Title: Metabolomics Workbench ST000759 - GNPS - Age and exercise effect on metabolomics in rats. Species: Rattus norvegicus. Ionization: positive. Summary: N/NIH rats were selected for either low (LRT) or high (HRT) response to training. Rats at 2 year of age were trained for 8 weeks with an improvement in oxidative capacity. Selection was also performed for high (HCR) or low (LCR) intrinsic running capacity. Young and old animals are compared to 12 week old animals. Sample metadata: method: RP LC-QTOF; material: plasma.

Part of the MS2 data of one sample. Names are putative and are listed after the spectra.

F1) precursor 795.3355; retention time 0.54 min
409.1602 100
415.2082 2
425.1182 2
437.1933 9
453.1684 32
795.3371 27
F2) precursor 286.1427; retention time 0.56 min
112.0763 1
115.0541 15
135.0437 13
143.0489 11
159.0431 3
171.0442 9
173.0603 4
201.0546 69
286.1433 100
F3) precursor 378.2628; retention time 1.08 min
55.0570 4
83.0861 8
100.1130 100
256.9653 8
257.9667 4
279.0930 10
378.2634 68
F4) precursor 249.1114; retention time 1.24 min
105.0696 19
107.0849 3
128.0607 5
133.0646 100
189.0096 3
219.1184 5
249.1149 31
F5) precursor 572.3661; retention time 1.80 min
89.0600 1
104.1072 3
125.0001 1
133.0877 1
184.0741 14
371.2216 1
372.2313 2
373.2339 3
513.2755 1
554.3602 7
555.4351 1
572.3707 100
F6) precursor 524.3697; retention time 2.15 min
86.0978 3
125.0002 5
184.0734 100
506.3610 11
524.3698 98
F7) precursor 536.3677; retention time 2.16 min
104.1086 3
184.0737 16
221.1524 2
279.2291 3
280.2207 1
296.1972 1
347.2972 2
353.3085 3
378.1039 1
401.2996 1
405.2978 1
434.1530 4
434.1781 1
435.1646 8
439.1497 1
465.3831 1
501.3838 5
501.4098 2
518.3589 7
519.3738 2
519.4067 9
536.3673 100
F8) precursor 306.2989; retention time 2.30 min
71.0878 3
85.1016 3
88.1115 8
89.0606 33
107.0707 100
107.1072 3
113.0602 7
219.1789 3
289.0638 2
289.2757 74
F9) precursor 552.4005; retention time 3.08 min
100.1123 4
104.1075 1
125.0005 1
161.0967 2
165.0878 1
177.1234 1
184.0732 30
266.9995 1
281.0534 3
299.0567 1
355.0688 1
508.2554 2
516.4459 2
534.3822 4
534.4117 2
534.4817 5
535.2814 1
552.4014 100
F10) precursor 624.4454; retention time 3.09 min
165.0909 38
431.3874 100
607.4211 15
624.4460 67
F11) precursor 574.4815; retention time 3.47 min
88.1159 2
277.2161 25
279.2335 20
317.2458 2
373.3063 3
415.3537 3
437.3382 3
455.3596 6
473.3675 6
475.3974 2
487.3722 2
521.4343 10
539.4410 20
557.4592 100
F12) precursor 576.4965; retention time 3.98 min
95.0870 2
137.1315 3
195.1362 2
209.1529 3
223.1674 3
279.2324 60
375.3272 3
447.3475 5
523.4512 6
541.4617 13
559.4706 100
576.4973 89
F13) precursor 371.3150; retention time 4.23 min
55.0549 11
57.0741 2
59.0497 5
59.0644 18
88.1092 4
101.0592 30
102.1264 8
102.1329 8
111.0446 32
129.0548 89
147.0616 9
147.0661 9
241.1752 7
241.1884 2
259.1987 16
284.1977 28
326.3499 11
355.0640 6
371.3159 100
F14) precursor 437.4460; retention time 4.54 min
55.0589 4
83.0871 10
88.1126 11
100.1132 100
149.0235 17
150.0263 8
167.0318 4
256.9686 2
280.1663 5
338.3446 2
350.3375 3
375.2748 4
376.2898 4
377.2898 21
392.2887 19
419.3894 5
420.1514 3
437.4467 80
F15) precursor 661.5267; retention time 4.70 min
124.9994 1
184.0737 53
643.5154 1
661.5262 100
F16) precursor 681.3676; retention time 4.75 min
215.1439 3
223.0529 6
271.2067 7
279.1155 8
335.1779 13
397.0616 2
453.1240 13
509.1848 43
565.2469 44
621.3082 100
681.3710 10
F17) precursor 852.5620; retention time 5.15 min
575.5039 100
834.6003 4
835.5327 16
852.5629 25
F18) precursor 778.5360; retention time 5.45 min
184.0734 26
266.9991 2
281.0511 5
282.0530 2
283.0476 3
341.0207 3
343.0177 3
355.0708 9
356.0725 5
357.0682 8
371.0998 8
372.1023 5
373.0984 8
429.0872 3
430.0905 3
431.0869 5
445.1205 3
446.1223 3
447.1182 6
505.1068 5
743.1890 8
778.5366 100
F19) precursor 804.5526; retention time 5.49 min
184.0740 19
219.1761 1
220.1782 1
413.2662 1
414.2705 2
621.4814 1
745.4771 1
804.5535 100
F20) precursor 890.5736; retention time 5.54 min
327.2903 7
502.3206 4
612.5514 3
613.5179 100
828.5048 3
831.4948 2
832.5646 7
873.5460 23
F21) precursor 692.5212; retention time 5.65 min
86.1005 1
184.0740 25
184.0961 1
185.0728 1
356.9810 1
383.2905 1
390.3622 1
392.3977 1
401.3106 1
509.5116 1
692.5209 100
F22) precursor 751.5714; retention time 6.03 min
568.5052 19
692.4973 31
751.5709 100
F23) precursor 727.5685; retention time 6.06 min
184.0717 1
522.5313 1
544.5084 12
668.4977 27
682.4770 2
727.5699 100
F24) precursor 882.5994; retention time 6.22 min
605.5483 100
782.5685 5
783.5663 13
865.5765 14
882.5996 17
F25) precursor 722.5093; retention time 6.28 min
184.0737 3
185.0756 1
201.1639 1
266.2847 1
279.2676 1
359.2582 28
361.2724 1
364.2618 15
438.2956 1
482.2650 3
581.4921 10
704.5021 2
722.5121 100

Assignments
F1 (795.3355): Composition C44H52NaO12+; not identified further.
Fragment ions: 409.1602: C31H21O+; 795.3371: C44H52NaO12+ (precursor)
F2 (286.1427): Level 2: Piperine | C17H19NO3 | [M+H]+ | O=C(C=CC=Cc1ccc2c(c1)OCO2)N1CCCCC1. Belongs to Alkaloids and derivatives.
Fragment ions: 112.0763: C6H10NO+ (piece *C(=O)N1CCCCC1); 115.0541: C9H7+; 135.0437: C8H7O2+; 143.0489: C10H7O+; 171.0442: C11H7O2+; 173.0603: C11H9O2+ (piece *C=CC=Cc1ccc2c(c1)OCO2); 201.0546: C12H9O3+ (piece *C(=O)C=CC=Cc1ccc2c(c1)OCO2); 286.1433: C17H20NO3+ (precursor)
F3 (378.2628): Likely formula C22H35NO4 ([M+H]+, ion C22H36NO4+). Likely class: Benzene and substituted derivatives.
Fragment ions: 83.0861: C6H11+; 100.1130: C6H14N+; 378.2634: C22H36NO4+ (precursor)
F4 (249.1114): Composition C14H17O4+; not identified further.
Fragment ions: 105.0696: C8H9+; 133.0646: C9H9O+; 249.1149: C14H17O4+ (precursor)
F5 (572.3661): LPC 22:4, C30H54NO7P, [M+H]+; lysophosphatidylcholine by its class-specific fragments.
Fragment ions: 104.1072: C5H14NO+; 125.0001: C2H6O4P+; 184.0741: C5H15NO4P+; 371.2216: C16H36O7P+; 372.2313: C19H35NO4P+; 554.3602: C30H53NO6P+ (loss of H2O); 572.3707: C30H55NO7P+ (precursor)
F6 (524.3697): Composition C26H55NO7P+; not identified further. Likely class: Glycerophospholipids.
Fragment ions: 125.0002: C2H6O4P+; 184.0734: C5H15NO4P+; 506.3610: C26H53NO6P+ (loss of H2O); 524.3698: C26H55NO7P+ (precursor)
F7 (536.3677): lysophosphatidylcholine; LPC 19:1; C27H54NO7P; [M+H]+. Double-bond position and branching are not determined.
Fragment ions: 184.0737: C5H15NO4P+; 353.3085: C25H39N+•; 536.3673: C27H55NO7P+ (precursor)
F8 (306.2989): Likely formula C17H36O3 ([M+NH4]+, ion C17H40NO3+). Likely class: Organooxygen compounds.
Fragment ions: 107.0707: C4H11O3+; 289.2757: C17H37O3+ (loss of NH3)
Chance of each structure for C17H36O3 [M+NH4]+: 2-(2-tridecoxyethoxy)ethanol, CCCCCCCCCCCCCOCCOCCO, p=0.44; 2-[2-(11-methyldodecoxy)ethoxy]ethanol, CC(C)CCCCCCCCCCOCCOCCO, p=0.03; not listed, p=0.53
F9 (552.4005): LPC 20:0, C28H58NO7P, [M+H]+; lysophosphatidylcholine by its class-specific fragments.
Fragment ions: 100.1123: C6H14N+; 125.0005: C2H6O4P+; 161.0967: C11H13O+; 184.0732: C5H15NO4P+; 552.4014: C28H59NO7P+ (precursor)
F10 (624.4454): Likely formula C35H58O8 ([M+NH4]+, ion C35H62NO8+). Likely class: Prenol lipids.
Fragment ions: 165.0909: C10H13O2+; 431.3874: C29H51O2+; 607.4211: C35H59O8+ (loss of NH3); 624.4460: C35H62NO8+ (precursor)
Chance of each structure for C35H58O8 [M+NH4]+: Cc1c(C)c2c(c(C)c1OC1OC(C(=O)O)C(O)C(O)C1O)CCC(C)(CCCC(C)CCCC(C)CCCC(C)C)O2 (in silico), p=0.23; not listed, p=0.77
F11 (574.4815): Composition C36H64NO4+; not identified further.
Fragment ions: 277.2161: C18H29O2+; 279.2335: C18H31O2+; 521.4343: C36H57O2+ (loss of 2 H2O + NH3); 557.4592: C36H61O4+ (loss of NH3)
F12 (576.4965): Likely formula C36H62O4 ([M+NH4]+, ion C36H66NO4+).
Fragment ions: 279.2324: C18H31O2+; 447.3475: C28H47O4+; 523.4512: C36H59O2+ (loss of 2 H2O + NH3); 541.4617: C36H61O3+ (loss of H2O + NH3); 559.4706: C36H63O4+ (loss of NH3); 576.4973: C36H66NO4+ (precursor)
F13 (371.3150): Composition C22H43O4+; not identified further.
Fragment ions: 55.0549: C4H7+; 59.0497: C3H7O+; 101.0592: C5H9O2+; 111.0446: C6H7O2+; 129.0548: C6H9O3+; 147.0661: C6H11O4+; 371.3159: C22H43O4+ (precursor)
F14 (437.4460): Likely formula C28H56N2O ([M+H]+, ion C28H57N2O+).
Fragment ions: 88.1126: C5H14N+; 100.1132: C6H14N+; 437.4467: C28H57N2O+ (precursor)
F15 (661.5267): Likely formula C36H73N2O6P ([M+H]+, ion C36H74N2O6P+). Likely class: Sphingolipids.
Fragment ions: 184.0737: C5H15NO4P+; 661.5262: C36H74N2O6P+ (precursor)
F16 (681.3676): Formula only (level 4): C38H45FN8O3, [M+H]+.
Fragment ions: 223.0529: C10H8FN2O3+; 279.1155: C14H16FN2O3+; 453.1240: C23H14FN8O2+; 509.1848: C27H22FN8O2+; 565.2469: C31H30FN8O2+; 621.3082: C35H38FN8O2+ (loss of C3H8O); 681.3710: C38H46FN8O3+ (precursor)
F17 (852.5620): Likely formula C43H79O13P ([M+NH4]+, ion C43H83NO13P+).
Fragment ions: 575.5039: C37H67O4+; 835.5327: C43H80O13P+ (loss of NH3); 852.5629: C43H83NO13P+ (precursor)
F18 (778.5360): Fragments are those of a phosphatidylcholine. Mass fits PC 36:6, C44H76NO8P, as [M+H]+.
Fragment ions: 184.0734: C5H15NO4P+; 283.0476: C15H9NO5+•; 778.5366: C44H77NO8P+ (precursor)
F19 (804.5526): [M+H]+ of PC 38:7, C46H78NO8P.
Fragment ions: 184.0740: C5H15NO4P+; 413.2662: C19H42O7P+; 804.5535: C46H79NO8P+ (precursor)
F20 (890.5736): Lipid: PI 37:4 (C46H81O13P, [M+NH4]+).
Fragment ions: 327.2903: C20H39O3+; 613.5179: C40H69O4+
F21 (692.5212): Fragments are those of a phosphatidylcholine. Mass fits PC 29:0, C37H74NO8P, as [M+H]+. Sum composition; the individual chains are not resolved.
Fragment ions: 184.0740: C5H15NO4P+; 692.5209: C37H75NO8P+ (precursor)
F22 (751.5714): [M+Na]+ of SM 36:2;O2, C41H81N2O6P.
Fragment ions: 692.4973: C38H72NNaO6P+ (loss of C3H9N); 751.5709: C41H81N2NaO6P+ (precursor)
F23 (727.5685): Likely formula C39H81N2O6P ([M+Na]+, ion C39H81N2NaO6P+).
Fragment ions: 668.4977: C36H72NNaO6P+ (loss of C3H9N); 727.5699: C39H81N2NaO6P+ (precursor)
F24 (882.5994): Lipid: PI 36:1 (C45H85O13P, [M+NH4]+). Sum composition; the individual chains are not resolved.
F25 (722.5093): Composition C41H73NO7P+; not identified further. Likely class: Glycerophospholipids.
Fragment ions: 184.0737: C5H15NO4P+; 266.2847: C18H36N+; 279.2676: C19H35O+; 359.2582: C23H35O3+; 364.2618: C18H39NO4P+; 704.5021: C41H71NO6P+ (loss of H2O); 722.5121: C41H73NO7P+ (precursor)
